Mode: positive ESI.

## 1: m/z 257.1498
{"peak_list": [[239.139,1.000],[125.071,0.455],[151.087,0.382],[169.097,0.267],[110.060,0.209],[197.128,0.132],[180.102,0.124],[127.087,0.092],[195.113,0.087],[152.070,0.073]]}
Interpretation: The ion is C12H21N2O4+. This ion alone may not settle the call. Confidence 0.93. Observed at 0.6 min.
Assigned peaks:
  110.060 C6H8NO+
  125.071 C6H9N2O+
  127.087 C6H11N2O+
  151.087 C8H11N2O+
  152.070 C8H10NO2+
  169.097 C8H13N2O2+ loss of C4H8O2
  180.102 C10H14NO2+ loss of C2H7NO2
  195.113 C10H15N2O2+ loss of C2H6O2
  197.128 C10H17N2O2+ loss of C2H4O2
  239.139 C12H19N2O3+ loss of H2O

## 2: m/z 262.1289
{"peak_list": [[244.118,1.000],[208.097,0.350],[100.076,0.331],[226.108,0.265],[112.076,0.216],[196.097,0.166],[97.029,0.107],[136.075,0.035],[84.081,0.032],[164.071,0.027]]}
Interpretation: Likely formula C11H19NO6 ([M+H]+, ion C11H20NO6+). Class: Organooxygen compounds. Confidence 0.98. Observed at 0.6 min.
Assigned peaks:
  97.029 C5H5O2+
  100.076 C5H10NO+
  112.076 C6H10NO+
  196.097 C10H14NO3+ loss of CH6O3
  208.097 C11H14NO3+ loss of 3 H2O
  226.108 C11H16NO4+ loss of 2 H2O
  244.118 C11H18NO5+ loss of H2O
Ranked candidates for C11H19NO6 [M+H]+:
  O=C1CCCCN1CC1(O)OC(CO)C(O)C1O (in silico): 0.12
  CC1CCC(=O)N1CC1(O)OCC(O)C(O)C1O: 0.07
  O=C1CCCCN1CC1(O)OCC(O)C(O)C1O (in silico): 0.05
  O=C1CCCCN1C1OC(CO)C(O)C(O)C1O: 0.05
  not listed: 0.71

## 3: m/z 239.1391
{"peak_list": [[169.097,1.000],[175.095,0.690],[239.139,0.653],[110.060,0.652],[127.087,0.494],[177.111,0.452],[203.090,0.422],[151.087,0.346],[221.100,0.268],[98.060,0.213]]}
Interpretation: The ion is C12H19N2O3+. Confidence 0.95. Observed at 0.6 min.
Assigned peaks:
  98.060 C5H8NO+
  110.060 C6H8NO+
  127.087 C6H11N2O+
  151.087 C8H11N2O+ loss of C4H8O2
  169.097 C8H13N2O2+ loss of C4H6O
  239.139 C12H19N2O3+ (precursor)

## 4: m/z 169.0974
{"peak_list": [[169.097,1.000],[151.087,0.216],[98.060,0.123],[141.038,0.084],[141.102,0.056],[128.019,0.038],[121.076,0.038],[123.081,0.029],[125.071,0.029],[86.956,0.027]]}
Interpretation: The ion is C8H13N2O2+. Confidence 0.99. Observed at 0.6 min.
Assigned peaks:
  98.060 C5H8NO+ loss of C3H5NO
  121.076 C7H9N2+ loss of CH4O2
  125.071 C6H9N2O+ loss of C2H4O
  141.102 C7H13N2O+ loss of CO
  151.087 C8H11N2O+ loss of H2O
  169.097 C8H13N2O2+ (precursor)

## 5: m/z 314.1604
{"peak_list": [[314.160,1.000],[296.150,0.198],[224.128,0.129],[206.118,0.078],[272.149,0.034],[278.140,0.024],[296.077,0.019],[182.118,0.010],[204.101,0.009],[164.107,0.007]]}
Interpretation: Likely formula C15H23NO6 ([M+H]+, ion C15H24NO6+). Confidence 0.77. Observed at 0.6 min.
Assigned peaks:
  182.118 C10H16NO2+
  204.101 C12H14NO2+
  206.118 C12H16NO2+
  224.128 C12H18NO3+ loss of C3H6O3
  272.149 C13H22NO5+ loss of C2H2O
  278.140 C15H20NO4+ loss of 2 H2O
  296.150 C15H22NO5+ loss of H2O
  314.160 C15H24NO6+ (precursor)

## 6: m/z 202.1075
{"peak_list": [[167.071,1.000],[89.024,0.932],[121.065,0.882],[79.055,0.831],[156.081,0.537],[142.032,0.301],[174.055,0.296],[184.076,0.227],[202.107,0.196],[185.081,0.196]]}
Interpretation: The ion is C9H16NO4+. Confidence 0.99. Observed at 0.6 min.
Assigned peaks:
  79.055 C6H7+
  89.024 C3H5O3+
  121.065 C8H9O+ loss of CH7NO3
  167.071 C9H11O3+ loss of H2O + NH3
  185.081 C9H13O4+ loss of NH3
  202.107 C9H16NO4+ (precursor)

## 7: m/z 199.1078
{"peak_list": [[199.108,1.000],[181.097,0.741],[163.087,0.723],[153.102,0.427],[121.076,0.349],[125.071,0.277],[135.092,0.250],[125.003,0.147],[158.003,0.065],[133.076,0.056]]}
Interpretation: Likely formula C9H14N2O3 ([M+H]+, ion C9H15N2O3+). Class: Diazines. Confidence 0.83. Observed at 0.6 min.
Assigned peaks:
  121.076 C7H9N2+ loss of C2H6O3
  125.071 C6H9N2O+ loss of C3H6O2
  133.076 C8H9N2+ loss of CH6O3
  135.092 C8H11N2+ loss of CH2O2 + H2O
  153.102 C8H13N2O+ loss of CH2O2
  163.087 C9H11N2O+ loss of 2 H2O
  181.097 C9H13N2O2+ loss of H2O
  199.108 C9H15N2O3+ (precursor)
Ranked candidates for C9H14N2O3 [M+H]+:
  2-Methyl-3-(2',3',4'-trihydroxybutyl)pyrazine, Cc1nccnc1CC(O)C(O)CO: 0.13
  not listed: 0.87

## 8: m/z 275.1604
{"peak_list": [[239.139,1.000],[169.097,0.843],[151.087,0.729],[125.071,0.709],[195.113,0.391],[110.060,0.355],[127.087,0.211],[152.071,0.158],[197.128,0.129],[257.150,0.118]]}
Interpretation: Likely formula C12H22N2O5 ([M+H]+, ion C12H23N2O5+). Class: Organooxygen compounds. Confidence 1.00. Observed at 0.6 min.
Assigned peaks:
  110.060 C6H8NO+
  125.071 C6H9N2O+
  127.087 C6H11N2O+
  151.087 C8H11N2O+
  169.097 C8H13N2O2+
  195.113 C10H15N2O2+ loss of C2H8O3
  197.128 C10H17N2O2+ loss of C2H6O3
  239.139 C12H19N2O3+ loss of 2 H2O
  257.150 C12H21N2O4+ loss of H2O

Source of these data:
Organism: Bacillus subtilis
Acquired on: Q Exactive
Study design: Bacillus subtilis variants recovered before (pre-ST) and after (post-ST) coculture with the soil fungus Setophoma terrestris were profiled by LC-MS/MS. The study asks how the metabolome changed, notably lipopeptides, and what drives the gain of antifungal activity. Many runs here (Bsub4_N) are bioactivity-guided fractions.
Dataset: Bacillus-Fungus interaction IV
